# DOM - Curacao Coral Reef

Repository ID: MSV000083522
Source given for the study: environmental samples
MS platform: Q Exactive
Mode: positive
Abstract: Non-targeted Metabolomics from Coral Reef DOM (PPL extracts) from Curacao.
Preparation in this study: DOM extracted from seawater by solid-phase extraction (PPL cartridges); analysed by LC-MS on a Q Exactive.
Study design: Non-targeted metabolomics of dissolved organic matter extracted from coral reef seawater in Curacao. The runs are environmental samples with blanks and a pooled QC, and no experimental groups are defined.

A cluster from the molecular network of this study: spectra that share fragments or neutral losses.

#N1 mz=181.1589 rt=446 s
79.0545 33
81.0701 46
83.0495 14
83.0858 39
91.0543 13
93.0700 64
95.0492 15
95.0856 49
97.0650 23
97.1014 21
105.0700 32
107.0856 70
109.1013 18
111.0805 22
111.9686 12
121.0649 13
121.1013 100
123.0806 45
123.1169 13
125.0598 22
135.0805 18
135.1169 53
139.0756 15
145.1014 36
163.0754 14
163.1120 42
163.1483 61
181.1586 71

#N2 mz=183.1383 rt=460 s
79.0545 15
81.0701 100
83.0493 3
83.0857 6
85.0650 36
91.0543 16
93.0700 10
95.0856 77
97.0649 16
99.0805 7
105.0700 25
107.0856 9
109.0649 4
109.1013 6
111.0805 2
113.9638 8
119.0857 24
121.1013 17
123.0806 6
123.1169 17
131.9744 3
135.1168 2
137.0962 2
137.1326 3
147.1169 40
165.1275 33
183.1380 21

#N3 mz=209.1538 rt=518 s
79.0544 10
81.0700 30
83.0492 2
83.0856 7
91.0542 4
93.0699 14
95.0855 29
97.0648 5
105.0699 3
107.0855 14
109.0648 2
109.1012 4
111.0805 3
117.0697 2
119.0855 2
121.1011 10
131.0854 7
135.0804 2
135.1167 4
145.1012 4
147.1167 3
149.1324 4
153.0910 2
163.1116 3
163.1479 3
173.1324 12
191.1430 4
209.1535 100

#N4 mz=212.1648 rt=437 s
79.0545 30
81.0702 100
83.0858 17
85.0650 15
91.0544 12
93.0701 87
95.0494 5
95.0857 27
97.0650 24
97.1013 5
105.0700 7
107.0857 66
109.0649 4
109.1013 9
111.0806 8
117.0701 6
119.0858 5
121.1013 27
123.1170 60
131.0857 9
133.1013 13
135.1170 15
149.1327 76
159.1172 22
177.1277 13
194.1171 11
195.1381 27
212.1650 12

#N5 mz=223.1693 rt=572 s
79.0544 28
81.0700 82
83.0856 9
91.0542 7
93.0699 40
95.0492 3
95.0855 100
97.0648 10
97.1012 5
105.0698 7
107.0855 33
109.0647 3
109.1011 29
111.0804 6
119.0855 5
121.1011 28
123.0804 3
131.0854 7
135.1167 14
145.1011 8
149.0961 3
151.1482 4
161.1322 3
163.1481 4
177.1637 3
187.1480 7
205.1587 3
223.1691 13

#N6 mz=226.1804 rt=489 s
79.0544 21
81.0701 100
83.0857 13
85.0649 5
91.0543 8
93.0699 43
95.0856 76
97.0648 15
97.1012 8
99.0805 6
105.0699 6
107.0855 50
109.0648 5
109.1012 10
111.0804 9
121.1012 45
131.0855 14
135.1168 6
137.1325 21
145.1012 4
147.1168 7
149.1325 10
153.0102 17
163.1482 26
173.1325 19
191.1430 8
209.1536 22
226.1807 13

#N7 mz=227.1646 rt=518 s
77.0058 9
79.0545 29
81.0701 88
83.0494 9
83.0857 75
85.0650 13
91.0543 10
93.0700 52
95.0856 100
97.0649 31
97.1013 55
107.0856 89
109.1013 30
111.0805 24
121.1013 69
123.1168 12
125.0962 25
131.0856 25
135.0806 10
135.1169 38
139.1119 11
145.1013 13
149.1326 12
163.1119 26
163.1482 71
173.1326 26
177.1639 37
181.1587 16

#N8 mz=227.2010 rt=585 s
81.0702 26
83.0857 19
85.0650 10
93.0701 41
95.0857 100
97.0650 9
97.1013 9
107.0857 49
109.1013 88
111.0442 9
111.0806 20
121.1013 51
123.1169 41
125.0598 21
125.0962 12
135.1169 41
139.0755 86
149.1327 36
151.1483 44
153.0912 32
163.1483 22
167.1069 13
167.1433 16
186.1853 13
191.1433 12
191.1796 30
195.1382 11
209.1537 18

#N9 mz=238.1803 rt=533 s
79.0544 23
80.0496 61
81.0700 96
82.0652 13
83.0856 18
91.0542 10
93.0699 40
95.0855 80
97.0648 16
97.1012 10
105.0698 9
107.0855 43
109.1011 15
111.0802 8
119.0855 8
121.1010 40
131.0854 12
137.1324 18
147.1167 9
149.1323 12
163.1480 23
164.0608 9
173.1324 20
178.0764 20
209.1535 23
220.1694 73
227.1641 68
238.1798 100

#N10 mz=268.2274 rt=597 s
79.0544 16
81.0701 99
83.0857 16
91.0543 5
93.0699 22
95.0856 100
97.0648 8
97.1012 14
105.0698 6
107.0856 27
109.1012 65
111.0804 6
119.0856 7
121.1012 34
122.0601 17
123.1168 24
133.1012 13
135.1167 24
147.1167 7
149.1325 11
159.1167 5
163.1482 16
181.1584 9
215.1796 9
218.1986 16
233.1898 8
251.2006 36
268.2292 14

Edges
N6 to N7: +0.9842, +O -HN
N3 to N7: +18.0108, +H2O
N4 to N6: +14.0156, +CH2
N6 to N10: +42.0470, +C3H6
N6 to N9: +11.9998, +C
N2 to N3: +26.0155, +C2H2
N3 to N5: +14.0155, +CH2
N1 to N3: +27.9949, +CO
N3 to N8: +18.0472, +CH6

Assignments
N7: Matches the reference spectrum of Brassylic acid. Formula C13H24O4, ion [M+H-H2O]+, structure O=C(O)CCCCCCCCCCCC(=O)O. The spectrum does not place double bonds or branches.
N6: Composition C13H24NO2+; not identified further.
N3: Composition C13H21O2+; not identified further.
N4: Composition C12H22NO2+; not identified further.
N10: Assigned ions: 251.2006 C16H27O2+, 121.1012 C9H13+, 109.1012 C8H13+, 107.0856 C8H11+, 95.0856 C7H11+, 81.0701 C6H9+. Composition C16H30NO2+; not identified further.
N9: Fragments: 95.0855 C7H11+, 81.0700 C6H9+. Composition C14H24NO2+; not identified further.
N2: Composition C11H19O2+; not identified further.
N5: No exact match. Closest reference: FA 20:3 ([M+H]+ 307.2632), shifted by -84.0939 (-C6H12). That gives C14H22O2 ([M+H]+). Probably C6H12 fewer (shorter chain); the site is not known. The link is tentative.
N1: Composition C12H21O+; not identified further.
N8: Ion C14H27O2+, likely [M+H]+ of C14H26O2; structure open.
